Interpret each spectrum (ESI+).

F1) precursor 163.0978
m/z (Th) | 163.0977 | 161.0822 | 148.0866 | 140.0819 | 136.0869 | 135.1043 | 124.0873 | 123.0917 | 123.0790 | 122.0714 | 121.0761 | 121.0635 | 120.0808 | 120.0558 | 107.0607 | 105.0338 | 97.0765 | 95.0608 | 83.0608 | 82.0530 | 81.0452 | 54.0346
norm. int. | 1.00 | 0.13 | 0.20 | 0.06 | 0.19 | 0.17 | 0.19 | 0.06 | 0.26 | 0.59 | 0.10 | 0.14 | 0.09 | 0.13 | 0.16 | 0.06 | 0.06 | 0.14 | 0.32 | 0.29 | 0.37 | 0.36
ann | precursor | - | - | - | C7H10N3+ (loss of HCN) | - | C6H10N3+ (loss of C2HN) | C7H11N2+ (loss of CN2) | C6H9N3+• | C6H8N3+ (loss of C2H3N) | C7H9N2+ (loss of CH2N2) | C6H7N3+• | - | C6H6N3+ (loss of C2H5N) | C6H7N2+ (loss of C2H4N2) | - | C5H9N2+ (loss of C3H2N2) | C5H7N2+ (loss of C3H4N2) | C4H7N2+ (loss of C4H4N2) | - | C4H5N2+ (loss of C4H6N2) | C3H4N+
Call: The ion is C8H11N4+. Confidence 0.99. Elutes at 221 s.

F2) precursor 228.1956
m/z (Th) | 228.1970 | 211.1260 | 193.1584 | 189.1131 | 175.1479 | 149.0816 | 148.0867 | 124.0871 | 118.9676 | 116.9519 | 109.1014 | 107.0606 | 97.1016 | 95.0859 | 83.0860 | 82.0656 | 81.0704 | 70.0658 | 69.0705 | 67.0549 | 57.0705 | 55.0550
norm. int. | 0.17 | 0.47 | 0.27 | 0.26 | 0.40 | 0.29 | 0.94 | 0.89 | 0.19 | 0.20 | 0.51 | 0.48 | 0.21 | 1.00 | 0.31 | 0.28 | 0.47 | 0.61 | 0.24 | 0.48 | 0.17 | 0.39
ann | precursor | - | C13H21O+ (loss of H2O + NH3) | - | C13H19+ (loss of 2 H2O + NH3) | - | - | - | - | - | C8H13+ | - | C7H13+ | C7H11+ | C6H11+ | - | C6H9+ | - | C5H9+ | C5H7+ | C4H9+ | C4H7+
Call: The ion is C13H26NO2+. Confidence 1.00. Elutes at 222 s.

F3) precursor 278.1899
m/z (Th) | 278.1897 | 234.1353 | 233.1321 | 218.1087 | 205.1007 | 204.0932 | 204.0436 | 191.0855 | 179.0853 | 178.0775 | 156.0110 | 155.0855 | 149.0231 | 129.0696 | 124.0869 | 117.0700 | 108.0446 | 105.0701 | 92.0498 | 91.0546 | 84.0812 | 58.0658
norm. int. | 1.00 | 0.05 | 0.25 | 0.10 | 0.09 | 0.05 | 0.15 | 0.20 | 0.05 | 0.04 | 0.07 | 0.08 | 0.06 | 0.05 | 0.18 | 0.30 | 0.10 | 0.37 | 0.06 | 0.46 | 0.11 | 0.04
ann | precursor | - | C18H17+ (loss of C2H7N) | C17H14+• | C16H13+ (loss of C4H11N) | C16H12+• | - | C15H11+ (loss of C5H13N) | C14H11+ (loss of C6H13N) | - | - | C12H11+ | - | C10H9+ | - | C9H9+ | - | C8H9+ | C6H6N+ | C7H7+ | C5H10N+ | C3H8N+
Call: The ion is C20H24N+. Likely class: Dibenzocycloheptenes. Confidence 1.00. Elutes at 223 s.

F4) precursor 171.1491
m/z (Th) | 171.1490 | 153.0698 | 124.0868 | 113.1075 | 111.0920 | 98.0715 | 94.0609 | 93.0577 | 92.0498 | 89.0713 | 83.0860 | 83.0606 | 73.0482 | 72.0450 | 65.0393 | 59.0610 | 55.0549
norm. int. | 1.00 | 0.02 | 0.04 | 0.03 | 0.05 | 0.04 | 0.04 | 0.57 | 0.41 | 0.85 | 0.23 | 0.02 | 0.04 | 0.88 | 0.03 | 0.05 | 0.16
ann | - | - | - | - | C6H11N2+ (loss of C3H8O) | - | - | C6H7N+• | C6H6N+ (loss of C3H13NO) | C3H9N2O+ (loss of C6H10) | C6H11+ (loss of C3H8N2O) | - | - | C3H6NO+ (loss of C6H13N) | - | C2H7N2+ | C4H7+
Call: Likely formula C9H18N2O ([M+H]+, ion C9H19N2O+). Confidence 0.90. Elutes at 224 s.
Structure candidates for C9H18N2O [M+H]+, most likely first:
- 3-Cyclohexyl-1,1-dimethylurea, CN(C)C(=O)NC1CCCCC1: 36%
- something else: 64%

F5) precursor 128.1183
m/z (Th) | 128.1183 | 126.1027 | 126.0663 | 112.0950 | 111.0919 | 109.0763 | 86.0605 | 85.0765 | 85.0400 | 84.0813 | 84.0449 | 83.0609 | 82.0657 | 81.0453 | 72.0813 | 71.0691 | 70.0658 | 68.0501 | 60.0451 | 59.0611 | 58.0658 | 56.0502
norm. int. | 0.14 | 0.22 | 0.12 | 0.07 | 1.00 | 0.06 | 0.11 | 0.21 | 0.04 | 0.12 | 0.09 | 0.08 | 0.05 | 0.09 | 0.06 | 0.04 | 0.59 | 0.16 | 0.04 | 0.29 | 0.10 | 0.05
ann | precursor | - | - | - | C6H11N2+ (loss of NH3) | - | - | C4H9N2+ (loss of C2H5N) | - | C5H10N+ (loss of CH4N2) | - | C4H7N2+ (loss of C2H7N) | C5H8N+ (loss of CH6N2) | - | C4H10N+ (loss of C2H4N2) | - | C4H8N+ (loss of C2H6N2) | C4H6N+ (loss of C2H8N2) | - | C2H7N2+ (loss of C4H7N) | C3H8N+ (loss of C3H6N2) | C3H6N+ (loss of C3H8N2)
Call: The ion is C6H14N3+. Confidence 0.99. Elutes at 226 s.

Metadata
Organism or sample type: Mus musculus
MS platform: Q Exactive
Study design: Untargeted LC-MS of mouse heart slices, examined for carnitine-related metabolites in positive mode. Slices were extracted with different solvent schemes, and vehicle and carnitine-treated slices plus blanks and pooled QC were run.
Sample metadata: run type: standard; method: C8 column, positive mode, Q Exactive
Study: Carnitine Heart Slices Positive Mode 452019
